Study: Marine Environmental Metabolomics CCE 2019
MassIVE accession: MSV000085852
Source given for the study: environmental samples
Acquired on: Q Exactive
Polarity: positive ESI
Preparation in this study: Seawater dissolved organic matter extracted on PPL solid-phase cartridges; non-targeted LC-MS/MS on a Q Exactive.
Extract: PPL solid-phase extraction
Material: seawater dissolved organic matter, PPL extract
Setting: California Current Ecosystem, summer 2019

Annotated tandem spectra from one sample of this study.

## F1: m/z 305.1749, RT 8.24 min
'145.1015' '14', '159.1172' '15' [C12H15+], '171.1167' '15' [C13H15+], '203.1069' '15' [C13H15O2+], '245.1158' '14', '245.1534' '20', '259.1693' '22' [C17H23O2+ loss of CH2O2], '269.1540' '15' [C18H21O2+ loss of 2 H2O], '287.1643' '46' [C18H23O3+ loss of H2O], '305.1753' '100' [C18H25O4+ (precursor)]
-> The ion is C18H25O4+. Estimated probability 1.00.

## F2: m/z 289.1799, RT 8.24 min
'145.1015' '23', '173.0965' '20' [C12H13O+], '187.1119' '22' [C13H15O+], '215.1063' '21', '229.1223' '30' [C15H17O2+ loss of C3H8O], '229.1588' '31' [C16H21O+ loss of C2H4O2], '243.1381' '33' [C16H19O2+ loss of C2H6O], '271.1335' '33', '271.1696' '60' [C18H23O2+ loss of H2O], '289.1798' '100' [C18H25O3+ (precursor)]
-> The ion is C18H25O3+. Estimated probability 1.00.

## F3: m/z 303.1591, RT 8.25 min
'157.1015' '18' [C12H13+], '171.1167' '17' [C13H15+], '173.0960' '19' [C12H13O+], '183.1170' '17' [C14H15+], '197.1327' '23' [C15H17+], '239.1435' '17' [C17H19O+ loss of CH2O2 + H2O], '243.1383' '32' [C16H19O2+ loss of C2H4O2], '257.1536' '42', '285.1493' '48' [C18H21O3+ loss of H2O], '303.1597' '100' [C18H23O4+ (precursor)]
-> The ion is C18H23O4+. Estimated probability 1.00.

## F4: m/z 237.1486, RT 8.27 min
'107.0860' '42' [C8H11+], '111.1172' '45' [C8H15+], '121.1015' '35' [C9H13+], '177.0913' '39' [C11H13O2+ loss of C3H8O], '177.1275' '44' [C12H17O+ loss of C2H4O2], '179.1067' '49' [C11H15O2+ loss of C3H6O], '191.1432' '97' [C13H19O+ loss of CH2O2], '195.1381' '44' [C12H19O2+ loss of C2H2O], '219.1381' '89' [C14H19O2+ loss of H2O], '237.1488' '100' [C14H21O3+ (precursor)]
-> Ion C14H21O3+, likely [M+H]+ of C14H20O3; structure open. Estimated probability 0.83.
Possible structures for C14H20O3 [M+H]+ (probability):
  CC(=O)C=C(C)C12OOC(C=C1C)CC2(C)C, p=0.18
  foedanolide, CCCCC1C(=O)C(C)=C(C)C12CCC(=O)O2, p=0.04
  none of these, p=0.78

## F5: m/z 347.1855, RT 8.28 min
'107.0860' '23' [C8H11+], '145.1013' '21', '241.1228' '22' [C16H17O2+], '269.1538' '28' [C18H21O2+ loss of C2H6O3], '283.1693' '41' [C19H23O2+ loss of CH2O2 + H2O], '287.1644' '26' [C18H23O3+ loss of C2H4O2], '301.1803' '39' [C19H25O3+ loss of CH2O2], '311.1645' '35' [C20H23O3+ loss of 2 H2O], '329.1750' '69' [C20H25O4+ loss of H2O], '347.1854' '100' [C20H27O5+ (precursor)]
-> The ion is C20H27O5+. Estimated probability 1.00.

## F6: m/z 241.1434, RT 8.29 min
'107.0860' '39' [C8H11+], '121.1015' '100' [C9H13+], '125.0963' '42' [C8H13O+], '135.1170' '97' [C10H15+], '163.1118' '51' [C11H15O+ loss of C2H6O3], '177.1275' '25' [C12H17O+ loss of CH2O2 + H2O], '181.1224' '35' [C11H17O2+ loss of C2H4O2], '205.1225' '53' [C13H17O2+ loss of 2 H2O], '223.1328' '39' [C13H19O3+ loss of H2O], '241.1431' '67' [C13H21O4+ (precursor)]
-> Ion C13H21O4+, likely [M+H]+ of C13H20O4; structure open. Estimated probability 0.96.

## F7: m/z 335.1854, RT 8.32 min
'119.0859' '36' [C9H11+], '145.1012' '38', '215.1069' '44' [C14H15O2+], '257.1538' '51' [C17H21O2+ loss of C2H6O3], '271.1698' '46' [C18H23O2+ loss of CH2O2 + H2O], '289.1799' '36', '299.1651' '42' [C19H23O3+ loss of 2 H2O], '303.1594' '43' [C18H23O4+ loss of CH4O], '317.1751' '73' [C19H25O4+ loss of H2O], '335.1855' '100' [C19H27O5+ (precursor)]
-> The ion is C19H27O5+. Estimated probability 0.99.

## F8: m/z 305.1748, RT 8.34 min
'109.0653' '48' [C7H9O+], '133.1014' '27', '151.0756' '46' [C9H11O2+], '157.1012' '27' [C12H13+], '185.1326' '25' [C14H17+], '245.1540' '33' [C16H21O2+ loss of C2H4O2], '259.1688' '32', '287.1283' '40', '287.1645' '65' [C18H23O3+ loss of H2O], '305.1751' '100' [C18H25O4+ (precursor)]
-> The ion is C18H25O4+. Estimated probability 1.00.

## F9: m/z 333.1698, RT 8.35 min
'85.0654' '98' [C5H9O+], '86.0687' '34', '109.1016' '44' [C8H13+], '249.1679' '68', '255.1379' '38', '269.1542' '33' [C18H21O2+ loss of CH2O2 + H2O], '287.1650' '37' [C18H23O3+ loss of CH2O2], '315.1595' '55' [C19H23O4+ loss of H2O], '315.1964' '43', '333.1695' '100' [C19H25O5+ (precursor)]
-> The ion is C19H25O5+. Estimated probability 1.00.

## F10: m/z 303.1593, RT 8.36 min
'119.0860' '17' [C9H11+], '133.1015' '61', '171.1171' '19' [C13H15+], '189.1277' '20' [C13H17O+], '217.1225' '19' [C14H17O2+ loss of C4H6O2], '243.1382' '26' [C16H19O2+ loss of C2H4O2], '245.1174' '34' [C15H17O3+ loss of C3H6O], '257.1545' '35' [C17H21O2+ loss of CH2O2], '285.1496' '32' [C18H21O3+ loss of H2O], '303.1598' '100' [C18H23O4+ (precursor)]
-> The ion is C18H23O4+. Estimated probability 1.00.

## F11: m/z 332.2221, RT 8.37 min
'85.0655' '100' [C5H9O+], '197.1173' '4' [C11H17O3+], '230.1540' '17' [C15H20NO+], '248.1647' '66' [C15H22NO2+ loss of C5H8O], '269.1551' '5' [C18H21O2+ loss of C2H9NO], '297.1489' '5', '314.1807' '4', '314.2126' '8' [C20H28NO2+ loss of H2O], '315.1568' '7', '332.2227' '96' [C20H30NO3+ (precursor)]
-> The ion is C20H30NO3+. Estimated probability 1.00.

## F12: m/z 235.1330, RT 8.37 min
'107.0860' '24' [C8H11+], '121.1014' '26' [C9H13+], '133.1014' '20', '147.0806' '24' [C10H11O+ loss of C4H8O2], '149.0962' '26' [C10H13O+ loss of C4H6O2], '161.0962' '46' [C11H13O+ loss of C3H6O2], '175.1118' '27' [C12H15O+ loss of C2H4O2], '203.1068' '38' [C13H15O2+ loss of CH4O], '217.1227' '16' [C14H17O2+ loss of H2O], '235.1328' '100' [C14H19O3+ (precursor)]
-> The ion is C14H19O3+. Estimated probability 1.00.

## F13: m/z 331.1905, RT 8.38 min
'149.0963' '25' [C10H13O+], '207.1386' '20' [C13H19O2+], '225.1280' '19' [C16H17O+], '271.1344' '19' [C17H19O3+ loss of C3H8O], '271.1682' '21', '285.1495' '18' [C18H21O3+ loss of C2H6O], '285.1856' '23' [C19H25O2+ loss of CH2O2], '313.1441' '23', '313.1806' '36' [C20H25O3+ loss of H2O], '331.1909' '100' [C20H27O4+ (precursor)]
-> The ion is C20H27O4+. Estimated probability 0.99.

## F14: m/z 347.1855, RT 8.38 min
'107.0858' '22' [C8H11+], '119.0860' '22' [C9H11+], '157.1014' '24' [C12H13+], '269.1529' '24', '283.1698' '32' [C19H23O2+ loss of CH2O2 + H2O], '287.1646' '31' [C18H23O3+ loss of C2H4O2], '301.1803' '32' [C19H25O3+ loss of CH2O2], '311.1645' '27' [C20H23O3+ loss of 2 H2O], '329.1752' '58' [C20H25O4+ loss of H2O], '347.1857' '100' [C20H27O5+ (precursor)]
-> The ion is C20H27O5+. Estimated probability 1.00.

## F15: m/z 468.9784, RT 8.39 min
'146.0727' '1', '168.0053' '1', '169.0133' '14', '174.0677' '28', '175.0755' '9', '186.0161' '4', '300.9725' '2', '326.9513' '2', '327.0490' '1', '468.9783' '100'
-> No annotation.

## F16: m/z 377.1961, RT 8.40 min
'107.0862' '22' [C8H11+], '159.1172' '23' [C12H15+], '271.1702' '32' [C18H23O2+], '281.1534' '32', '299.1649' '56' [C19H23O3+ loss of C2H6O3], '313.1805' '41' [C20H25O3+ loss of CH2O2 + H2O], '331.1911' '24' [C20H27O4+ loss of CH2O2], '341.1750' '86' [C21H25O4+ loss of 2 H2O], '359.1856' '90' [C21H27O5+ loss of H2O], '377.1965' '100' [C21H29O6+ (precursor)]
-> Ion C21H29O6+, likely [M+H]+ of C21H28O6; structure open. Estimated probability 0.91.

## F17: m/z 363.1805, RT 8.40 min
'119.0856' '38' [C9H11+], '133.1013' '36', '157.1015' '35' [C12H13+], '159.1167' '33' [C12H15+], '285.1490' '50' [C18H21O3+ loss of C2H6O3], '299.1642' '38', '327.1592' '40' [C20H23O4+ loss of 2 H2O], '345.1698' '58' [C20H25O5+ loss of H2O], '345.2075' '31', '363.1799' '100' [C20H27O6+ (precursor)]
-> The ion is C20H27O6+. Estimated probability 1.00.

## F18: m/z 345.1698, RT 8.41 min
'107.0860' '18' [C8H11+], '119.0857' '18' [C9H11+], '171.1170' '17' [C13H15+], '226.2168' '32', '239.1434' '20' [C17H19O+], '285.1494' '18' [C18H21O3+ loss of C2H4O2], '299.1646' '25' [C19H23O3+ loss of CH2O2], '327.1594' '35' [C20H23O4+ loss of H2O], '327.1965' '21', '345.1690' '100' [C20H25O5+ (precursor)]
-> The ion is C20H25O5+. Estimated probability 1.00.

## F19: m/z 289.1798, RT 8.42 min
'157.1014' '19' [C12H13+], '173.0963' '21' [C12H13O+], '187.1117' '23' [C13H15O+], '229.1219' '27', '229.1588' '20' [C16H21O+ loss of C2H4O2], '243.1382' '30' [C16H19O2+ loss of C2H6O], '243.1749' '19' [C17H23O+ loss of CH2O2], '271.1336' '31', '271.1696' '54' [C18H23O2+ loss of H2O], '289.1800' '100' [C18H25O3+ (precursor)]
-> The ion is C18H25O3+. Estimated probability 1.00.

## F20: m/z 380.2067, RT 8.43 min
'257.1543' '34' [C17H21O2+], '271.1694' '91' [C18H23O2+], '285.1493' '49' [C18H21O3+ loss of C2H9NO3], '299.1649' '92' [C19H23O3+ loss of CH7NO3], '317.1756' '79' [C19H25O4+ loss of CH5NO2], '327.1599' '43' [C20H23O4+ loss of 2 H2O + NH3], '331.1551' '40' [C19H23O5+ loss of CH7NO], '345.1703' '91' [C20H25O5+ loss of H2O + NH3], '345.2072' '32', '363.1808' '100' [C20H27O6+ loss of NH3]
-> Ion C20H30NO6+, likely [M+NH4]+ of C20H26O6; structure open. Estimated probability 0.96.

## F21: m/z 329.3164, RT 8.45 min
'128.1436' '3' [C8H18N+], '140.1436' '14' [C9H18N+], '158.1541' '12' [C9H20NO+], '172.1697' '17' [C10H22NO+], '184.1698' '2' [C11H22NO+], '213.1963' '12' [C12H25N2O+], '283.1695' '3', '311.1640' '3', '311.3058' '8' [C19H39N2O+ loss of H2O], '329.3164' '100' [C19H41N2O2+ (precursor)]
-> Ion C19H41N2O2+, likely [M+H]+ of C19H40N2O2; structure open. Estimated probability 0.89.

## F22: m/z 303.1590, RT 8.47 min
'133.1012' '17', '157.1013' '16' [C12H13+], '171.1169' '16' [C13H15+], '175.1118' '23' [C12H15O+], '197.1325' '16' [C15H17+], '243.1381' '28' [C16H19O2+ loss of C2H4O2], '257.1541' '29' [C17H21O2+ loss of CH2O2], '285.1490' '37' [C18H21O3+ loss of H2O], '285.1854' '21', '303.1593' '100' [C18H23O4+ (precursor)]
-> The ion is C18H23O4+. Estimated probability 1.00.

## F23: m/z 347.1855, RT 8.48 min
'135.0808' '24' [C9H11O+], '157.1013' '26' [C12H13+], '241.1591' '25' [C17H21O+], '269.1534' '33', '283.1695' '29' [C19H23O2+ loss of CH2O2 + H2O], '287.1643' '35' [C18H23O3+ loss of C2H4O2], '297.1491' '31' [C19H21O3+ loss of CH6O2], '301.1802' '41' [C19H25O3+ loss of CH2O2], '329.1748' '76' [C20H25O4+ loss of H2O], '347.1852' '100' [C20H27O5+ (precursor)]
-> The ion is C20H27O5+. Estimated probability 1.00.

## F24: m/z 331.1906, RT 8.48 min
'107.0859' '19' [C8H11+], '119.0860' '19' [C9H11+], '157.1015' '20' [C12H13+], '253.1230' '20' [C17H17O2+ loss of C3H10O2], '271.1339' '21' [C17H19O3+ loss of C3H8O], '271.1683' '23', '285.1850' '21' [C19H25O2+ loss of CH2O2], '313.1437' '25', '313.1803' '43' [C20H25O3+ loss of H2O], '331.1903' '100' [C20H27O4+ (precursor)]
-> The ion is C20H27O4+. Estimated probability 1.00.

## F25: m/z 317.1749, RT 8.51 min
'101.0602' '97' [C5H9O2+], '111.0445' '100' [C6H7O2+], '129.0549' '89' [C6H9O3+], '133.1015' '33', '135.1170' '55' [C10H15+], '147.0653' '62' [C6H11O4+], '153.1275' '72' [C10H17O+], '171.1381' '40' [C10H19O2+], '299.1648' '29' [C19H23O3+ loss of H2O], '317.1752' '65' [C19H25O4+ (precursor)]
-> The ion is C19H25O4+. Possibly formed in the source. Estimated probability 0.99.

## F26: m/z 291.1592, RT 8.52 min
'83.0499' '49' [C5H7O+], '95.0862' '42' [C7H11+], '119.0859' '40' [C9H11+], '133.1014' '36', '171.1170' '40' [C13H15+], '231.1374' '41', '245.1534' '55', '273.1494' '69' [C17H21O3+ loss of H2O], '273.1851' '59', '291.1600' '100' [C17H23O4+ (precursor)]
-> The ion is C17H23O4+. Estimated probability 0.99.

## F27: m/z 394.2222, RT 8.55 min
'299.1651' '44' [C19H23O3+ loss of C2H9NO3], '313.1803' '49' [C20H25O3+ loss of CH7NO3], '317.1756' '32' [C19H25O4+ loss of C2H7NO2], '327.1589' '35', '331.1912' '59' [C20H27O4+ loss of CH5NO2], '341.1753' '41' [C21H25O4+ loss of 2 H2O + NH3], '345.1706' '39' [C20H25O5+ loss of CH7NO], '359.1860' '96' [C21H27O5+ loss of H2O + NH3], '377.1577' '31', '377.1966' '100' [C21H29O6+ loss of NH3]
-> Ion C21H32NO6+, likely [M+NH4]+ of C21H28O6; structure open. Estimated probability 0.97.

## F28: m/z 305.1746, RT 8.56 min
'107.0859' '26' [C8H11+], '109.0653' '27' [C7H9O+], '113.0601' '27' [C6H9O2+], '129.0185' '27' [C5H5O4+], '159.1169' '24' [C12H15+], '225.1849' '28', '245.1536' '27' [C16H21O2+ loss of C2H4O2], '259.1697' '42' [C17H23O2+ loss of CH2O2], '287.1646' '49' [C18H23O3+ loss of H2O], '305.1751' '100' [C18H25O4+ (precursor)]
-> The ion is C18H25O4+. Estimated probability 0.99.
Possible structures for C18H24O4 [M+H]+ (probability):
  C=C1CCC(C2CC(=O)OC2=O)C(=O)CCC2C1CC2(C)C, p=0.20
  none of these, p=0.80

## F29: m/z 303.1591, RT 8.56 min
'111.0444' '24' [C6H7O2+], '157.1014' '22' [C12H13+], '159.1166' '20' [C12H15+], '197.1328' '21' [C15H17+], '225.1274' '22' [C16H17O+ loss of C2H6O3], '243.1379' '34' [C16H19O2+ loss of C2H4O2], '257.1536' '44', '285.1489' '45' [C18H21O3+ loss of H2O], '285.1848' '29', '303.1592' '100' [C18H23O4+ (precursor)]
-> The ion is C18H23O4+. Estimated probability 1.00.

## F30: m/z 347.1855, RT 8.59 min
'121.1014' '42' [C9H13+], '159.1170' '33' [C12H15+], '161.1329' '22' [C12H17+], '221.1537' '28' [C14H21O2+], '241.1584' '22', '269.1540' '22' [C18H21O2+ loss of C2H6O3], '287.1646' '25' [C18H23O3+ loss of C2H4O2], '301.1804' '26' [C19H25O3+ loss of CH2O2], '329.1750' '51' [C20H25O4+ loss of H2O], '347.1856' '100' [C20H27O5+ (precursor)]
-> The ion is C20H27O5+. Estimated probability 1.00.

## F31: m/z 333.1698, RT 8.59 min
'107.0861' '31' [C8H11+], '119.0859' '38' [C9H11+], '227.1432' '31' [C16H19O+], '255.1382' '39' [C17H19O2+ loss of C2H6O3], '273.1126' '42' [C16H17O4+ loss of C3H8O], '273.1489' '41' [C17H21O3+ loss of C2H4O2], '287.1648' '30' [C18H23O3+ loss of CH2O2], '315.1596' '65' [C19H23O4+ loss of H2O], '315.1960' '44', '333.1698' '100' [C19H25O5+ (precursor)]
-> The ion is C19H25O5+. Estimated probability 1.00.

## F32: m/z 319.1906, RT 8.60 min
'157.1014' '27' [C12H13+], '171.1173' '29' [C13H15+], '185.1326' '25' [C14H17+], '259.1323' '32', '273.1134' '27', '273.1853' '35' [C18H25O2+ loss of CH2O2], '283.1697' '29' [C19H23O2+ loss of 2 H2O], '301.1440' '38', '301.1806' '58' [C19H25O3+ loss of H2O], '319.1913' '100' [C19H27O4+ (precursor)]
-> The ion is C19H27O4+. Estimated probability 1.00.

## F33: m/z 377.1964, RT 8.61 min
'119.0860' '54' [C9H11+], '133.1012' '49', '171.1170' '48' [C13H15+], '299.1649' '77' [C19H23O3+ loss of C2H6O3], '313.1800' '59' [C20H25O3+ loss of CH2O2 + H2O], '331.1916' '58' [C20H27O4+ loss of CH2O2], '341.1746' '49', '345.1705' '46' [C20H25O5+ loss of CH4O], '359.1854' '78' [C21H27O5+ loss of H2O], '377.1969' '100' [C21H29O6+ (precursor)]
-> The ion is C21H29O6+. Estimated probability 1.00.

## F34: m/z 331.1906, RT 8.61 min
'119.0859' '24' [C9H11+], '149.0965' '21' [C10H13O+], '157.1013' '19' [C12H13+], '183.1173' '18' [C14H15+], '271.1699' '27' [C18H23O2+ loss of C2H4O2], '285.1494' '18' [C18H21O3+ loss of C2H6O], '285.1855' '25' [C19H25O2+ loss of CH2O2], '313.1443' '26', '313.1808' '40' [C20H25O3+ loss of H2O], '331.1910' '100' [C20H27O4+ (precursor)]
-> The ion is C20H27O4+. Estimated probability 1.00.

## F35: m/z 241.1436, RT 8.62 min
'97.0654' '24' [C6H9O+], '139.0755' '64' [C8H11O2+], '155.0704' '22' [C8H11O3+ loss of C5H10O], '163.1118' '14' [C11H15O+ loss of C2H6O3], '171.0657' '18' [C8H11O4+ loss of C5H10], '181.1229' '12' [C11H17O2+ loss of C2H4O2], '183.1020' '18' [C10H15O3+ loss of C3H6O], '185.0811' '100' [C9H13O4+ loss of C4H8], '223.1326' '32', '241.1441' '52' [C13H21O4+ (precursor)]
-> Ion C13H21O4+, likely [M+H]+ of C13H20O4; structure open. Estimated probability 0.90.

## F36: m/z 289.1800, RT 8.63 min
'151.0756' '30' [C9H11O2+], '187.1122' '28' [C13H15O+], '215.1067' '20' [C14H15O2+ loss of C4H10O], '229.1226' '33' [C15H17O2+ loss of C3H8O], '229.1584' '21', '243.1381' '25' [C16H19O2+ loss of C2H6O], '243.1746' '29' [C17H23O+ loss of CH2O2], '271.1336' '30', '271.1697' '66' [C18H23O2+ loss of H2O], '289.1807' '100' [C18H25O3+ (precursor)]
-> The ion is C18H25O3+. Estimated probability 1.00.

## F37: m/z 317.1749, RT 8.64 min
'95.0862' '21' [C7H11+], '119.0858' '18' [C9H11+], '123.0808' '19' [C8H11O+], '179.0706' '25' [C10H11O3+], '239.1431' '18' [C17H19O+ loss of C2H6O3], '257.1168' '16', '257.1543' '21' [C17H21O2+ loss of C2H4O2], '271.1697' '33' [C18H23O2+ loss of CH2O2], '299.1647' '39' [C19H23O3+ loss of H2O], '317.1751' '100' [C19H25O4+ (precursor)]
-> The ion is C19H25O4+. Estimated probability 0.99.

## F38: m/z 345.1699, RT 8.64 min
'107.0862' '24' [C8H11+], '119.0857' '26' [C9H11+], '145.1014' '22', '267.1382' '25' [C18H19O2+ loss of C2H6O3], '281.1537' '24' [C19H21O2+ loss of CH2O2 + H2O], '285.1495' '30' [C18H21O3+ loss of C2H4O2], '299.1650' '30' [C19H23O3+ loss of CH2O2], '327.1597' '44' [C20H23O4+ loss of H2O], '327.1963' '33', '345.1689' '100' [C20H25O5+ (precursor)]
-> The ion is C20H25O5+. Possibly formed in the source. Estimated probability 1.00.
